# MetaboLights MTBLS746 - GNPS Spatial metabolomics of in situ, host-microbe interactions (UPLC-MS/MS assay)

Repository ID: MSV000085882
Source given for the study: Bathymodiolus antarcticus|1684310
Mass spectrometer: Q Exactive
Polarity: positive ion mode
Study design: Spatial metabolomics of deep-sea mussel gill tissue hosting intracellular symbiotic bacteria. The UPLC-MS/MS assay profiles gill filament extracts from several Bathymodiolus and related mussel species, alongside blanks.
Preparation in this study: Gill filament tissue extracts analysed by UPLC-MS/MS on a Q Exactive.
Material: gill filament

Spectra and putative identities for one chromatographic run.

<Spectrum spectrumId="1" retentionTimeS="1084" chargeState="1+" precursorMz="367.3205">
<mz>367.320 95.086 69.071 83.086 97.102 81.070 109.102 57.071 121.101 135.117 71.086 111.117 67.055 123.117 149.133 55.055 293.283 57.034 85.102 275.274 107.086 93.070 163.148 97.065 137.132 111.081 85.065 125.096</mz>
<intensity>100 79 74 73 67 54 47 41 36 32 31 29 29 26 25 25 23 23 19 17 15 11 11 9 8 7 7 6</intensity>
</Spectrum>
[M+H-H2O]+ of MG 20:1, C23H44O4. Confidence 0.93.
Fragment ions: 55.055: C4H7+ | 57.034: C3H5O+ | 57.071: C4H9+ | 67.055: C5H7+ | 69.071: C5H9+ | 71.086: C5H11+ | 81.070: C6H9+ | 83.086: C6H11+ | 85.065: C5H9O+ | 85.102: C6H13+ | 93.070: C7H9+ | 95.086: C7H11+ | 97.065: C6H9O+ | 97.102: C7H13+ | 107.086: C8H11+ | 109.102: C8H13+ | 111.081: C7H11O+ | 111.117: C8H15+ | 121.101: C9H13+ | 123.117: C9H15+ | 125.096: C8H13O+ | 135.117: C10H15+ | 137.132: C10H17+ | 149.133: C11H17+ | 163.148: C12H19+ | 275.274: C20H35+ (C3H8O3 lost) | 367.320: C23H43O3+ precursor

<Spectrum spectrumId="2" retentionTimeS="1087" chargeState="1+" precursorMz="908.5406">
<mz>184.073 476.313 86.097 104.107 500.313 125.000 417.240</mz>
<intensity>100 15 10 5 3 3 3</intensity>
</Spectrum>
Not annotated.

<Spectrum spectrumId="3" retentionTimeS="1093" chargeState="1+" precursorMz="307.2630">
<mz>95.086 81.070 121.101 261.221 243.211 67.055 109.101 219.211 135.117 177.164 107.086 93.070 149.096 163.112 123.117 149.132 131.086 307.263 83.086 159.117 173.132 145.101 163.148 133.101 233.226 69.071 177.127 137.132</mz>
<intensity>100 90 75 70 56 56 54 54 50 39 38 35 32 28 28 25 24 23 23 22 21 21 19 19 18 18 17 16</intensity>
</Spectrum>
Level 3: C20H34O2 | [M+H]+ | FA 18:3 ethyl ester or isomer.
Fragment ions: 81.070: C6H9+ | 83.086: C6H11+ | 93.070: C7H9+ | 95.086: C7H11+ | 107.086: C8H11+ | 109.101: C8H13+ (C12H22O2 lost) | 121.101: C9H13+ (C11H22O2 lost) | 123.117: C9H15+ (C11H20O2 lost) | 131.086: C10H11+ (C10H24O2 lost) | 133.101: C10H13+ (C10H22O2 lost) | 135.117: C10H15+ (C10H20O2 lost) | 137.132: C10H17+ (C10H18O2 lost) | 145.101: C11H13+ (C9H22O2 lost) | 149.096: C10H13O+ (C10H22O lost) | 149.132: C11H17+ (C9H18O2 lost) | 159.117: C12H15+ (C8H20O2 lost) | 163.112: C11H15O+ (C9H20O lost) | 163.148: C12H19+ (C8H16O2 lost) | 177.127: C12H17O+ (C8H18O lost) | 177.164: C13H21+ (C7H14O2 lost) | 219.211: C16H27+ (C4H8O2 lost) | 243.211: C18H27+ (C2H8O2 lost) | 307.263: C20H35O2+ precursor

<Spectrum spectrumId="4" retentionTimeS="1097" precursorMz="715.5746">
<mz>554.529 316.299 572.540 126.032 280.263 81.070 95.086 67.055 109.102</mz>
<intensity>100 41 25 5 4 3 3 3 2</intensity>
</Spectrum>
Unknown.

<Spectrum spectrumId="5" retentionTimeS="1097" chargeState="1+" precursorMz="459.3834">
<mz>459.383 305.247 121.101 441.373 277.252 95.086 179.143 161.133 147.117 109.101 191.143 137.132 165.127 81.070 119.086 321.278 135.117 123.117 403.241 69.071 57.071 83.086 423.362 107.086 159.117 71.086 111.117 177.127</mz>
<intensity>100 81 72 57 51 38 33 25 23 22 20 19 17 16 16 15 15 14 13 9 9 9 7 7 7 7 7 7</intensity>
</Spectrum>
Ion formula C30H51O3+; adduct and structure open. Confidence 0.99.
Fragment ions: 57.071: C4H9+ | 69.071: C5H9+ | 71.086: C5H11+ | 81.070: C6H9+ | 83.086: C6H11+ | 95.086: C7H11+ | 107.086: C8H11+ | 109.101: C8H13+ | 111.117: C8H15+ | 119.086: C9H11+ | 121.101: C9H13+ | 123.117: C9H15+ | 135.117: C10H15+ | 137.132: C10H17+ | 147.117: C11H15+ | 159.117: C12H15+ | 161.133: C12H17+ | 165.127: C11H17O+ | 177.127: C12H17O+ | 179.143: C12H19O+ | 191.143: C13H19O+ | 305.247: C20H33O2+ (C10H18O lost) | 423.362: C30H47O+ (2 H2O lost) | 441.373: C30H49O2+ (H2O lost) | 459.383: C30H51O3+ precursor

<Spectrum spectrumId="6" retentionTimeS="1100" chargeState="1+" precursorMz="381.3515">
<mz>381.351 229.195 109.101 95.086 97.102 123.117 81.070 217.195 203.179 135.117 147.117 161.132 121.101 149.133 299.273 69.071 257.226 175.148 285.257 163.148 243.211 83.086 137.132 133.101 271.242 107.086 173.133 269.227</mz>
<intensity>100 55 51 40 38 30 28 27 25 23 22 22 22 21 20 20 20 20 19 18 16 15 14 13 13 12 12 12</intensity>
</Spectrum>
Ion formula C28H45+; adduct and structure open. Confidence 0.98.
Fragment ions: 69.071: C5H9+ | 81.070: C6H9+ | 83.086: C6H11+ | 95.086: C7H11+ | 97.102: C7H13+ | 107.086: C8H11+ | 109.101: C8H13+ | 121.101: C9H13+ | 123.117: C9H15+ | 133.101: C10H13+ | 135.117: C10H15+ | 137.132: C10H17+ | 147.117: C11H15+ | 149.133: C11H17+ | 161.132: C12H17+ | 163.148: C12H19+ | 173.133: C13H17+ | 175.148: C13H19+ | 203.179: C15H23+ (C13H22 lost) | 217.195: C16H25+ (C12H20 lost) | 229.195: C17H25+ (C11H20 lost) | 243.211: C18H27+ (C10H18 lost) | 257.226: C19H29+ (C9H16 lost) | 269.227: C20H29+ (C8H16 lost) | 381.351: C28H45+ precursor

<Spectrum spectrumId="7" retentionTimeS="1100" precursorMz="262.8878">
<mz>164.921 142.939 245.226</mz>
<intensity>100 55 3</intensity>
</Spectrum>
No confident match or formula.

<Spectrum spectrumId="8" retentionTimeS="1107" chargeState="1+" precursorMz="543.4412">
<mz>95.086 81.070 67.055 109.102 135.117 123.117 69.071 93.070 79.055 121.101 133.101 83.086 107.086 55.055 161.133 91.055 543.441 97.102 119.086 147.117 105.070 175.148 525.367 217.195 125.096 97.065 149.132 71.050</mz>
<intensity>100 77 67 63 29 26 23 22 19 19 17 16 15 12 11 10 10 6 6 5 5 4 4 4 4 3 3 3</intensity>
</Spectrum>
Ion formula C35H59O4+; adduct and structure open. Class: Glycerolipids. Confidence 0.99.
Fragment ions: 55.055: C4H7+ | 67.055: C5H7+ | 69.071: C5H9+ | 79.055: C6H7+ | 81.070: C6H9+ | 83.086: C6H11+ | 91.055: C7H7+ | 93.070: C7H9+ | 95.086: C7H11+ | 97.102: C7H13+ | 105.070: C8H9+ | 107.086: C8H11+ | 109.102: C8H13+ | 119.086: C9H11+ | 121.101: C9H13+ | 123.117: C9H15+ | 133.101: C10H13+ | 135.117: C10H15+ | 147.117: C11H15+ | 161.133: C12H17+ | 175.148: C13H19+ | 543.441: C35H59O4+ precursor

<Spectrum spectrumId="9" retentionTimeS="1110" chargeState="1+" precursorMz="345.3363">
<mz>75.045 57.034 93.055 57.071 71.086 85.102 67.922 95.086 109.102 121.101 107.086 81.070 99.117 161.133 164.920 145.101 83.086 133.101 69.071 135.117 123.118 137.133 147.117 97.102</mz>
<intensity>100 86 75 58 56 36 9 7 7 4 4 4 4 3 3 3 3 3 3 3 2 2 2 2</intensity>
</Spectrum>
MG O-18:0, C21H44O3, [M+H]+ (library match).
Fragment ions: 57.034: C3H5O+ | 57.071: C4H9+ | 71.086: C5H11+ | 75.045: C3H7O2+ | 81.070: C6H9+ | 83.086: C6H11+ | 85.102: C6H13+ | 93.055: C3H9O3+ | 95.086: C7H11+ | 97.102: C7H13+ | 99.117: C7H15+

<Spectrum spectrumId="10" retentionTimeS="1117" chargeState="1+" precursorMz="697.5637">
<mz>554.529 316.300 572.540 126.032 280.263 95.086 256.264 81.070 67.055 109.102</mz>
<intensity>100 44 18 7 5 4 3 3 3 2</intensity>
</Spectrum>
No annotation.

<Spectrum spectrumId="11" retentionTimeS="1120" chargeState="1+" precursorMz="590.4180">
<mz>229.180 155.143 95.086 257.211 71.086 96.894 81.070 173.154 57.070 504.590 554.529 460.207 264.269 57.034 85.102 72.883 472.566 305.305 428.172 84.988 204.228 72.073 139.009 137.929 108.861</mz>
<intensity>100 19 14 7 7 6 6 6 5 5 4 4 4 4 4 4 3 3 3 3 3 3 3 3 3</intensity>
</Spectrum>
Ion formula C31H61NO7P+; adduct and structure open. Class: Glycerophospholipids. Confidence 0.96.
Fragment ions: 57.034: C3H5O+ | 57.070: C4H9+ | 71.086: C5H11+ | 81.070: C6H9+ | 95.086: C7H11+ | 155.143: C10H19O+ | 173.154: C10H21O2+ | 229.180: C13H25O3+ | 264.269: C18H34N+

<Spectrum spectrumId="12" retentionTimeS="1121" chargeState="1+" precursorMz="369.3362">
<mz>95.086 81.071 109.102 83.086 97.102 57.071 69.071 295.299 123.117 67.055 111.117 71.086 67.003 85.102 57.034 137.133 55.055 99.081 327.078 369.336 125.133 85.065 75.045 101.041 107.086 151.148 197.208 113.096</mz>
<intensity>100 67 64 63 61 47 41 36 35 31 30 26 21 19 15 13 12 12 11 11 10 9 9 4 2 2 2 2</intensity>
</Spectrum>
Ion formula C23H45O3+; adduct and structure open. Confidence 1.00.
Fragment ions: 55.055: C4H7+ | 57.034: C3H5O+ | 57.071: C4H9+ | 67.055: C5H7+ | 69.071: C5H9+ | 71.086: C5H11+ | 75.045: C3H7O2+ | 81.071: C6H9+ | 83.086: C6H11+ | 85.065: C5H9O+ | 85.102: C6H13+ | 95.086: C7H11+ | 97.102: C7H13+ | 99.081: C6H11O+ | 109.102: C8H13+ | 111.117: C8H15+ | 123.117: C9H15+ | 125.133: C9H17+ | 137.133: C10H17+ | 295.299: C20H39O+ (C3H6O2 lost) | 369.336: C23H45O3+ precursor

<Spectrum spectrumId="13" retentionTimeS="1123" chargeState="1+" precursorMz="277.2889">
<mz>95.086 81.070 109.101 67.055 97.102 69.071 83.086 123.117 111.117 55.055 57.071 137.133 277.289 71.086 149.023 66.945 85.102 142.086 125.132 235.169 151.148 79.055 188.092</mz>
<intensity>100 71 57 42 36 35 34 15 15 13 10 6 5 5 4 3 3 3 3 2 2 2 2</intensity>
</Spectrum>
Ion formula C20H37+; adduct and structure open. Confidence 1.00.
Fragment ions: 55.055: C4H7+ | 57.071: C4H9+ | 67.055: C5H7+ | 69.071: C5H9+ | 71.086: C5H11+ | 81.070: C6H9+ (C14H28 lost) | 83.086: C6H11+ (C14H26 lost) | 95.086: C7H11+ (C13H26 lost) | 97.102: C7H13+ (C13H24 lost) | 109.101: C8H13+ (C12H24 lost) | 111.117: C8H15+ (C12H22 lost) | 123.117: C9H15+ (C11H22 lost) | 137.133: C10H17+ (C10H20 lost) | 277.289: C20H37+ precursor
Structure candidates for C20H38O [M+H-H2O]+, most likely first: 3,11,15-trimethyl-7-methylidenehexadec-2-en-1-ol, C=C(CCCC(C)=CCO)CCCC(C)CCCC(C)C (7%) | 3,7,11,15-tetramethylhexadec-1-yn-3-ol, C#CC(C)(O)CCCC(C)CCCC(C)CCCC(C)C (4%) | 2,6,11,15-tetramethylhexadeca-2,6-dien-8-ol, CC(C)=CCCC(C)=CC(O)CCC(C)CCCC(C)C (4%) | other (85%)

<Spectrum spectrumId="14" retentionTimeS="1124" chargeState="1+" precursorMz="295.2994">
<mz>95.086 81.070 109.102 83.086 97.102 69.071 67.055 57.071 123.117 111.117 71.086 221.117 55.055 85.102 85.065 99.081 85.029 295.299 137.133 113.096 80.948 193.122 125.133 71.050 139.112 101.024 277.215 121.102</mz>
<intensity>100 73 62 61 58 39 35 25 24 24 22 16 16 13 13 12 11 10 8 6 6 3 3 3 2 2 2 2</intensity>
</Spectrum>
Ion formula C20H39O+; adduct and structure open. Confidence 0.99. Possibly an in-source product of 12.
Fragment ions: 55.055: C4H7+ | 57.071: C4H9+ | 67.055: C5H7+ | 69.071: C5H9+ | 71.086: C5H11+ | 81.070: C6H9+ | 83.086: C6H11+ | 85.065: C5H9O+ | 85.102: C6H13+ | 95.086: C7H11+ | 97.102: C7H13+ (C13H26O lost) | 99.081: C6H11O+ (C14H28 lost) | 109.102: C8H13+ (C12H26O lost) | 111.117: C8H15+ (C12H24O lost) | 113.096: C7H13O+ (C13H26 lost) | 123.117: C9H15+ (C11H24O lost) | 137.133: C10H17+ (C10H22O lost) | 295.299: C20H39O+ precursor

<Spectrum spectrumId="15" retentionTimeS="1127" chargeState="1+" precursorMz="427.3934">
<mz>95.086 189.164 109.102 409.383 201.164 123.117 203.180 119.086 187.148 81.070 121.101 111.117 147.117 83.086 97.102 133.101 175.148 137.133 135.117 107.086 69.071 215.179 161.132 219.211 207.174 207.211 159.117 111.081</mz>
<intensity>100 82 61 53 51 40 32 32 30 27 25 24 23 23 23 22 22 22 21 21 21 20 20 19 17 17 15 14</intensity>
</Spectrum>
Likely formula C30H50O ([M+H]+, ion C30H51O+). Confidence 0.90.
Fragment ions: 69.071: C5H9+ | 81.070: C6H9+ | 83.086: C6H11+ | 95.086: C7H11+ | 97.102: C7H13+ | 107.086: C8H11+ | 109.102: C8H13+ | 111.081: C7H11O+ | 111.117: C8H15+ | 119.086: C9H11+ | 121.101: C9H13+ | 123.117: C9H15+ | 133.101: C10H13+ | 135.117: C10H15+ | 137.133: C10H17+ | 147.117: C11H15+ | 159.117: C12H15+ | 161.132: C12H17+ | 175.148: C13H19+ | 187.148: C14H19+ | 189.164: C14H21+ | 201.164: C15H21+ | 203.180: C15H23+ | 207.174: C14H23O+ | 207.211: C15H27+ | 215.179: C16H23+ | 219.211: C16H27+ | 409.383: C30H49+ (H2O lost)
Structure candidates for C30H50O [M+H]+, most likely first: Citrostadienol, CC=C(CCC(C)C1CCC2C3=CCC4C(C)C(O)CCC4(C)C3CCC21C)C(C)C (13%) | obtusifoliol, C=C(CCC(C)C1CCC2(C)C3=C(CCC12C)C1(C)CCC(O)C(C)C1CC3)C(C)C (7%) | other (80%)

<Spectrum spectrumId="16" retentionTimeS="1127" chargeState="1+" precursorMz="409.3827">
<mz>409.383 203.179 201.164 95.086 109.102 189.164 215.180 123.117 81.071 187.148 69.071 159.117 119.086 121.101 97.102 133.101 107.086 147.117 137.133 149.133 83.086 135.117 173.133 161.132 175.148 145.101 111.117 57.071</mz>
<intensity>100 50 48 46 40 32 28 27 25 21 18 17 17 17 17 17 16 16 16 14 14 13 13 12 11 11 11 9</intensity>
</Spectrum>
Ion formula C30H49+; adduct and structure open. Confidence 1.00. Possibly an in-source product of 15.
Fragment ions: 57.071: C4H9+ | 69.071: C5H9+ | 81.071: C6H9+ | 83.086: C6H11+ | 95.086: C7H11+ | 97.102: C7H13+ | 107.086: C8H11+ | 109.102: C8H13+ | 111.117: C8H15+ | 119.086: C9H11+ | 121.101: C9H13+ | 123.117: C9H15+ | 133.101: C10H13+ | 135.117: C10H15+ | 137.133: C10H17+ | 145.101: C11H13+ | 147.117: C11H15+ | 149.133: C11H17+ | 159.117: C12H15+ | 161.132: C12H17+ | 173.133: C13H17+ | 175.148: C13H19+ | 187.148: C14H19+ | 189.164: C14H21+ | 201.164: C15H21+ | 203.179: C15H23+ | 215.180: C16H23+ (C14H26 lost) | 409.383: C30H49+ precursor

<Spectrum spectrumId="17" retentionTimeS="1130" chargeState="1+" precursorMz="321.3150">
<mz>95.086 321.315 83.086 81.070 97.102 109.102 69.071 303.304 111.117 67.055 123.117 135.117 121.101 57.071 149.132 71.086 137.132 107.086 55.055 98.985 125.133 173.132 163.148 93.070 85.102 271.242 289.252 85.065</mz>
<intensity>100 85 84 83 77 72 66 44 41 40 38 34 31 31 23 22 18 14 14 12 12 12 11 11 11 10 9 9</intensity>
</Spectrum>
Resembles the [M+H-H2O]+ spectrum of FA 18:1 (m/z 265.2526); the precursor differs by +C4H8. Ion formula C22H41O+. Probably C4H8 more (longer chain); the site is not known.
Fragment ions: 55.055: C4H7+ | 57.071: C4H9+ | 67.055: C5H7+ | 69.071: C5H9+ | 71.086: C5H11+ | 81.070: C6H9+ | 83.086: C6H11+ | 85.065: C5H9O+ | 85.102: C6H13+ | 93.070: C7H9+ | 95.086: C7H11+ | 97.102: C7H13+ | 107.086: C8H11+ | 109.102: C8H13+ | 111.117: C8H15+ | 121.101: C9H13+ | 123.117: C9H15+ (C13H26O lost) | 125.133: C9H17+ (C13H24O lost) | 135.117: C10H15+ (C12H26O lost) | 137.132: C10H17+ (C12H24O lost) | 149.132: C11H17+ (C11H24O lost) | 163.148: C12H19+ (C10H22O lost) | 321.315: C22H41O+ precursor

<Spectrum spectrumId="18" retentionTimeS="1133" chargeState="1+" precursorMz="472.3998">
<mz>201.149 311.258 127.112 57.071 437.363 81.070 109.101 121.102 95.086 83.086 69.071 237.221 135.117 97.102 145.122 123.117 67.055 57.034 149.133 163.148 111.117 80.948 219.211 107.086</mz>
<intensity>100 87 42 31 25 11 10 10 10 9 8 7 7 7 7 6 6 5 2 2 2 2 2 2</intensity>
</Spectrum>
Fragments are those of a diacylglycerol. Mass fits DG 8:0_16:1, C27H50O5, as [M+NH4]+.
Fragment ions: 57.034: C3H5O+ | 57.071: C4H9+ | 67.055: C5H7+ | 69.071: C5H9+ | 81.070: C6H9+ | 83.086: C6H11+ | 95.086: C7H11+ | 97.102: C7H13+ | 109.101: C8H13+ | 121.102: C9H13+ | 123.117: C9H15+ | 127.112: C8H15O+ | 135.117: C10H15+ | 145.122: C8H17O2+ | 201.149: C11H21O3+ | 237.221: C16H29O+ | 311.258: C19H35O3+ (C8H19NO2 lost) | 437.363: C27H49O4+ (H2O + NH3 lost)

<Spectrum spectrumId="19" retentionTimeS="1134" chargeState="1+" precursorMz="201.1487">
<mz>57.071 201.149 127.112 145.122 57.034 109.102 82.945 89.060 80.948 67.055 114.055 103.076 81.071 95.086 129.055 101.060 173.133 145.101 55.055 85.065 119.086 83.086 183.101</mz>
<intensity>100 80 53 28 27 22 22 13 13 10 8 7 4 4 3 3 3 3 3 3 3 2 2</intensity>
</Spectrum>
Ion formula C11H21O3+; adduct and structure open. Confidence 1.00.
Fragment ions: 57.034: C3H5O+ (C8H16O2 lost) | 57.071: C4H9+ (C7H12O3 lost) | 67.055: C5H7+ (C6H14O3 lost) | 81.071: C6H9+ (C5H12O3 lost) | 95.086: C7H11+ (C4H10O3 lost) | 103.076: C5H11O2+ (C6H10O lost) | 109.102: C8H13+ (C3H8O3 lost) | 127.112: C8H15O+ (C3H6O2 lost) | 145.122: C8H17O2+ (C3H4O lost) | 201.149: C11H21O3+ precursor

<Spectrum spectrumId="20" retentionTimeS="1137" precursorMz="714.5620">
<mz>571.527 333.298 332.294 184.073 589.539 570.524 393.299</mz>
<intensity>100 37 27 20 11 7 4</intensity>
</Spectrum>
Not annotated.

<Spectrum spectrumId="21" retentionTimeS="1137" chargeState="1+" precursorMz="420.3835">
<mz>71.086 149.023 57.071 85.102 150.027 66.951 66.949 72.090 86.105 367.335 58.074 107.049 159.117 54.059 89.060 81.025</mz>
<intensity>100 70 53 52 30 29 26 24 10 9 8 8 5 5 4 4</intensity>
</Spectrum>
Ion formula C27H50NO2+; adduct and structure open. Confidence 0.99.
Fragment ions: 57.071: C4H9+ | 71.086: C5H11+ | 85.102: C6H13+ | 107.049: C7H7O+ | 159.117: C12H15+
Structure candidates for C27H46O2 [M+NH4]+, most likely first: 21-phenyl heneicosanoic acid, O=C(O)CCCCCCCCCCCCCCCCCCCCc1ccccc1 (15%) | other (85%)

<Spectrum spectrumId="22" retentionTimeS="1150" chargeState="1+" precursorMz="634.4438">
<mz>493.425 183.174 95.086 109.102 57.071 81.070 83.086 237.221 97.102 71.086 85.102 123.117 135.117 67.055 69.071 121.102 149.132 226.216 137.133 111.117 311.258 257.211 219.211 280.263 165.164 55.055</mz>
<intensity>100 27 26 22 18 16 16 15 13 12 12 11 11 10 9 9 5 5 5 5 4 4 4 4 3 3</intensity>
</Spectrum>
Level 3: PE 28:1 | C33H64NO8P | [M+H]+. Only the total of carbons and double bonds is known.
Fragment ions: 57.071: C4H9+ | 67.055: C5H7+ | 69.071: C5H9+ | 71.086: C5H11+ | 81.070: C6H9+ | 83.086: C6H11+ | 85.102: C6H13+ | 95.086: C7H11+ | 97.102: C7H13+ | 109.102: C8H13+ | 111.117: C8H15+ | 121.102: C9H13+ | 123.117: C9H15+ | 135.117: C10H15+ | 137.133: C10H17+ | 149.132: C11H17+ | 183.174: C12H23O+ | 226.216: C14H28NO+ | 237.221: C16H29O+ | 493.425: C31H57O4+ (C2H8NO4P lost)
